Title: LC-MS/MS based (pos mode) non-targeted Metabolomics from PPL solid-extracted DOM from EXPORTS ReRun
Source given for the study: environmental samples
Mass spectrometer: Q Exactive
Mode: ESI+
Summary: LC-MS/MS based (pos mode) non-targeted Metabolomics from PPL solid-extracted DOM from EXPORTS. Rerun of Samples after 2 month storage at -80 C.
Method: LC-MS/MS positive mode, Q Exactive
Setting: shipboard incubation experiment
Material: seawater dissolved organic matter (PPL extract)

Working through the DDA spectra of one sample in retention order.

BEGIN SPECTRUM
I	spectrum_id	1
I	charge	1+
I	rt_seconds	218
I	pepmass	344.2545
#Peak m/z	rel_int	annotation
112.076	1.00	C6H10NO+
114.092	0.90	C6H12NO+
196.133	0.30	C11H18NO2+
186.149	0.27	C10H20NO2+
84.081	0.24	C5H10N+
102.092	0.23	C5H12NO+
243.170	0.20	C12H23N2O3+
131.118	0.20	C6H15N2O+
260.197	0.19	C12H26N3O3+ loss of C5H8O
70.066	0.18	C4H8N+
309.217	0.15	C17H29N2O3+ loss of H2O + NH3
344.258	0.12	C17H34N3O4+ (precursor)
85.065	0.12	C5H9O+
154.123	0.12	C9H16NO+
141.102	0.06	C7H13N2O+
115.095	0.05
225.160	0.04	C12H21N2O2+
96.081	0.04	C6H10N+
END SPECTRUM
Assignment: C17H34N3O4+; most likely C17H33N3O4 as [M+H]+. No structure assigned. Confidence 0.85.

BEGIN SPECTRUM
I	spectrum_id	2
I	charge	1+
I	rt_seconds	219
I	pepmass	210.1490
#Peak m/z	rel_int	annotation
192.138	1.00	C12H18NO+ loss of H2O
210.149	0.82	C12H20NO2+ (precursor)
114.092	0.62	C6H12NO+ loss of C6H8O
96.081	0.61	C6H10N+
126.092	0.55	C7H12NO+ loss of C5H8O
98.097	0.39	C6H12N+
69.071	0.20	C5H9+
79.055	0.18	C6H7+
182.154	0.14	C11H20NO+ loss of CO
182.118	0.12	C10H16NO2+ loss of C2H4
97.065	0.10	C6H9O+
81.070	0.10	C6H9+
84.081	0.09	C5H10N+
147.117	0.06	C11H15+ loss of CH5NO2
164.143	0.06	C11H18N+ loss of CH2O2
142.086	0.06	C7H12NO2+ loss of C5H8
175.112	0.05	C12H15O+ loss of H2O + NH3
67.055	0.05	C5H7+
END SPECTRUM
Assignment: The ion is C12H20NO2+. Confidence 1.00.

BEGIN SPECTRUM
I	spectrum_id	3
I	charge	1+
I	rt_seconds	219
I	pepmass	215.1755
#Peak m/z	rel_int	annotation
114.092	1.00	C6H12NO+
170.154	0.86	C10H20NO+ loss of CH3NO
74.097	0.72	C4H12N+
187.181	0.33	C10H23N2O+ loss of CO
142.086	0.22	C7H12NO2+ loss of C4H11N
57.071	0.17	C4H9+
215.175	0.11	C11H23N2O2+ (precursor)
96.081	0.10	C6H10N+
79.055	0.04	C6H7+
END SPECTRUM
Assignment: C11H23N2O2+; most likely C11H22N2O2 as [M+H]+. No structure assigned. Class: Carboxylic acids and derivatives. Confidence 0.99.
